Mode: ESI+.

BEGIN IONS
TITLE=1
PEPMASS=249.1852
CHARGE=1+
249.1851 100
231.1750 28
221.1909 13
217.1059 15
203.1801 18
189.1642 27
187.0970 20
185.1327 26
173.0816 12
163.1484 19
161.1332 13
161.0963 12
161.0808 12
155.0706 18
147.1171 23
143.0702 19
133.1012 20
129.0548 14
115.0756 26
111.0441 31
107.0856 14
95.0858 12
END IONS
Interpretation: Composition C16H25O2+; not identified further. Confidence 1.00. RT = 552 s.
Assigned peaks: 95.0858 C7H11+ | 107.0856 C8H11+ | 111.0441 C6H7O2+ | 115.0756 C6H11O2+ | 133.1012 C10H13+ | 147.1171 C11H15+ | 161.0963 C11H13O+ | 161.1332 C12H17+ | 163.1484 C12H19+ | 185.1327 C14H17+ | 189.1642 C14H21+ | 203.1801 C15H23+ | 221.1909 C15H25O+ | 231.1750 C16H23O+ | 249.1851 precursor

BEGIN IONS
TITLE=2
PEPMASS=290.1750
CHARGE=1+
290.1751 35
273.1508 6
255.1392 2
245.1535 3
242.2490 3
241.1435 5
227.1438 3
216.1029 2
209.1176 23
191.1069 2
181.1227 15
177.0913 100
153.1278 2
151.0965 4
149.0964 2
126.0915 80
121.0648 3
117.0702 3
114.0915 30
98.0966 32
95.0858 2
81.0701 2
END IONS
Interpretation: Composition C17H24NO3+; not identified further. Confidence 0.99. RT = 549 s.
Assigned peaks: 98.0966 C6H12N+ | 114.0915 C6H12NO+ | 126.0915 C7H12NO+ | 177.0913 C11H13O2+ | 181.1227 C11H17O2+ | 209.1176 C12H17O3+ | 290.1751 precursor

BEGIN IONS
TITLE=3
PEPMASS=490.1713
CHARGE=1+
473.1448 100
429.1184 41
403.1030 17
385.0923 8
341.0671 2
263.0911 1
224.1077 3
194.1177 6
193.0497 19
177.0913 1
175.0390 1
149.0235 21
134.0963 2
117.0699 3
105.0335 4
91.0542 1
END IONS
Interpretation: C24H28NO10+; most likely C24H24O10 as [M+NH4]+. No structure assigned. Likely class: Carboxylic acids and derivatives. Confidence 0.96. RT = 580 s.
Structure candidates for C24H24O10 [M+NH4]+, most likely first: O=C1OCCOCCOC(=O)c2ccc(cc2)C(=O)OCCOCCOC(=O)c2ccc1cc2, p=0.22 | O=C1OCCOCCOC(=O)c2cccc(c2)C(=O)OCCOCCOC(=O)c2cccc1c2, p=0.13 | O=C1OCCOCCOC(=O)c2ccccc2C(=O)OCCOCCOC(=O)c2ccccc21, p=0.05 | not listed, p=0.60
Assigned peaks: 105.0335 C7H5O+ | 149.0235 C8H5O3+ | 193.0497 C10H9O4+ | 194.1177 C11H16NO2+ | 385.0923 C20H17O8+ | 403.1030 C20H19O9+ | 429.1184 C22H21O9+ | 473.1448 C24H25O10+

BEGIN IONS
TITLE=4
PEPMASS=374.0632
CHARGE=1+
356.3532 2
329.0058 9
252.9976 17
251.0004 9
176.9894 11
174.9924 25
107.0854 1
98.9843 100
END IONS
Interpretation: Not annotated. RT = 567 s

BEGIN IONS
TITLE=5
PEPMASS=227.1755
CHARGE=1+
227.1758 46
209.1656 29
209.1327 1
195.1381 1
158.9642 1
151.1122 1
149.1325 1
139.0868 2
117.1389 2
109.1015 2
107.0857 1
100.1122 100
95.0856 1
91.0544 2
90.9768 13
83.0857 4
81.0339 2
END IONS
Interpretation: Composition C12H23N2O2+; not identified further. Confidence 1.00. RT = 559 s.
Assigned peaks: 83.0857 C6H11+ | 100.1122 C6H14N+ | 209.1656 C12H21N2O+ | 227.1758 precursor

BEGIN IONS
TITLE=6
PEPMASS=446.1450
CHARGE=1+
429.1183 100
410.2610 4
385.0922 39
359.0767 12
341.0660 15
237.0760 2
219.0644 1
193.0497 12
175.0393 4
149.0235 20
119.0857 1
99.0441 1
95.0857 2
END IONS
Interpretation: C22H24NO9+; most likely C22H20O9 as [M+NH4]+. No structure assigned. Likely class: Carboxylic acids and derivatives. Confidence 0.99. RT = 589 s.
Structure candidates for C22H20O9 [M+NH4]+, most likely first: O=C1OCCOCCOC(=O)c2ccc(cc2)C(=O)OCCOC(=O)c2ccc1cc2, p=0.26 | O=C1OCCOCCOC(=O)c2cccc(c2)C(=O)OCCOC(=O)c2cccc1c2, p=0.12 | O=C1OCCOCCOC(=O)c2ccccc2C(=O)OCCOC(=O)c2ccccc21, p=0.09 | not listed, p=0.53
Assigned peaks: 149.0235 C8H5O3+ | 193.0497 C10H9O4+ | 341.0660 C18H13O7+ | 359.0767 C18H15O8+ | 385.0922 C20H17O8+ | 429.1183 C22H21O9+

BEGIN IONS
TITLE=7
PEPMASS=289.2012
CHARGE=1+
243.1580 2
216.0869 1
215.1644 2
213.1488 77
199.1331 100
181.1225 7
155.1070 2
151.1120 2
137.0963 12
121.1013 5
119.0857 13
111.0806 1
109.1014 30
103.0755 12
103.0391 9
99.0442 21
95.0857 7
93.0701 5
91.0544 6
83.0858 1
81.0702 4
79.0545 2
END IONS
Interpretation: C15H29O5+; most likely C15H28O5 as [M+H]+. No structure assigned. Confidence 0.94. RT = 562 s.
Assigned peaks: 91.0544 C7H7+ | 93.0701 C7H9+ | 95.0857 C7H11+ | 99.0442 C5H7O2+ | 103.0391 C4H7O3+ | 103.0755 C5H11O2+ | 109.1014 C8H13+ | 119.0857 C9H11+ | 121.1013 C9H13+ | 137.0963 C9H13O+ | 199.1331 C11H19O3+ | 213.1488 C12H21O3+

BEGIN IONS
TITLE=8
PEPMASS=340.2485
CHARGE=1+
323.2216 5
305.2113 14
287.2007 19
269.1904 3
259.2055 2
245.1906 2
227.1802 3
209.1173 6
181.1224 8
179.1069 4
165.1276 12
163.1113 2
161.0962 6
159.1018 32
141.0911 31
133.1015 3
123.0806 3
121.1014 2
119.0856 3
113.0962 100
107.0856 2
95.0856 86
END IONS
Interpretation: C19H34NO4+; most likely C19H30O4 as [M+NH4]+. No structure assigned. Confidence 0.99. RT = 578 s.
Assigned peaks: 95.0856 C7H11+ | 113.0962 C7H13O+ | 141.0911 C8H13O2+ | 159.1018 C8H15O3+ | 161.0962 C11H13O+ | 165.1276 C11H17O+ | 179.1069 C11H15O2+ | 181.1224 C11H17O2+ | 209.1173 C12H17O3+ | 287.2007 C19H27O2+ | 305.2113 C19H29O3+ | 323.2216 C19H31O4+

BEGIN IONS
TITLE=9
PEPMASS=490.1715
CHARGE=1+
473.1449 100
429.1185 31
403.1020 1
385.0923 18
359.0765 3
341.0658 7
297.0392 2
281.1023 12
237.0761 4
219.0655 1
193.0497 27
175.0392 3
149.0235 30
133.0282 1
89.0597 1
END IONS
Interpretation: C24H28NO10+; most likely C24H24O10 as [M+NH4]+. No structure assigned. Likely class: Carboxylic acids and derivatives. Confidence 0.99. RT = 560 s.
Structure candidates for C24H24O10 [M+NH4]+, most likely first: O=C1OCCOCCOC(=O)c2ccc(cc2)C(=O)OCCOCCOC(=O)c2ccc1cc2, p=0.22 | O=C1OCCOCCOC(=O)c2cccc(c2)C(=O)OCCOCCOC(=O)c2cccc1c2, p=0.13 | O=C1OCCOCCOC(=O)c2ccccc2C(=O)OCCOCCOC(=O)c2ccccc21, p=0.05 | not listed, p=0.60
Assigned peaks: 149.0235 C8H5O3+ | 193.0497 C10H9O4+ | 237.0761 C12H13O5+ | 281.1023 C14H17O6+ | 341.0658 C18H13O7+ | 385.0923 C20H17O8+ | 429.1185 C22H21O9+ | 473.1449 C24H25O10+

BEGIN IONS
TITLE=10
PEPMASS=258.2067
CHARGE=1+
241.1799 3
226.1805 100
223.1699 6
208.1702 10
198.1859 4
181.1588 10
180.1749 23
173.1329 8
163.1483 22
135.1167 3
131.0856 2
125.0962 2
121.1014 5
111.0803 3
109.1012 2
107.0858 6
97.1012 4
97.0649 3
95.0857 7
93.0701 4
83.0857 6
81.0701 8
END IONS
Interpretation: Composition C14H28NO3+; not identified further. Likely class: Fatty Acyls. Confidence 1.00. RT = 557 s.
Assigned peaks: 81.0701 C6H9+ | 83.0857 C6H11+ | 95.0857 C7H11+ | 97.1012 C7H13+ | 107.0858 C8H11+ | 121.1014 C9H13+ | 163.1483 C12H19+ | 173.1329 C13H17+ | 180.1749 C12H22N+ | 181.1588 C12H21O+ | 208.1702 C13H22NO+ | 223.1699 C14H23O2+ | 226.1805 C13H24NO2+

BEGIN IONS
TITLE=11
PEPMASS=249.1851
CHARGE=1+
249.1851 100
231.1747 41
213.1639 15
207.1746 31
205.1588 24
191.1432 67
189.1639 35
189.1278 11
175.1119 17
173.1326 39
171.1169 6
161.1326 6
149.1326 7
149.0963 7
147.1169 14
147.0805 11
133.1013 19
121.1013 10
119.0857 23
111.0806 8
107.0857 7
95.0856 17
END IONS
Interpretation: Composition C16H25O2+; not identified further. Confidence 1.00. RT = 584 s.
Assigned peaks: 95.0856 C7H11+ | 107.0857 C8H11+ | 111.0806 C7H11O+ | 119.0857 C9H11+ | 121.1013 C9H13+ | 133.1013 C10H13+ | 147.0805 C10H11O+ | 147.1169 C11H15+ | 149.0963 C10H13O+ | 149.1326 C11H17+ | 161.1326 C12H17+ | 171.1169 C13H15+ | 173.1326 C13H17+ | 175.1119 C12H15O+ | 189.1278 C13H17O+ | 189.1639 C14H21+ | 191.1432 C13H19O+ | 205.1588 C14H21O+ | 207.1746 C14H23O+ | 213.1639 C16H21+ | 231.1747 C16H23O+ | 249.1851 precursor

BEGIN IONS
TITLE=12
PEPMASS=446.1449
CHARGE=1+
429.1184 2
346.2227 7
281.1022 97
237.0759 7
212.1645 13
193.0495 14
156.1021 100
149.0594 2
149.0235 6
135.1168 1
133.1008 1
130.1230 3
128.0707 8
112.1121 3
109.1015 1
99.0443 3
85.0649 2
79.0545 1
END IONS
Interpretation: Ion formula probably C22H24NO9+. Likely class: Carboxylic acids and derivatives. Confidence 0.88. RT = 569 s.
Assigned peaks: 149.0235 C8H5O3+ | 156.1021 C8H14NO2+ | 193.0495 C10H9O4+ | 237.0759 C12H13O5+ | 281.1022 C14H17O6+

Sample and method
Source given for the study: environmental samples
Acquired on: Q Exactive
Study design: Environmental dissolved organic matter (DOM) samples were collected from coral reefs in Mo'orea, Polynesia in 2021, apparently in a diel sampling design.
Setting: coral reef
Material: reef water dissolved organic matter
Project: Moorea2021 Diel PearlJam Recharge
Repository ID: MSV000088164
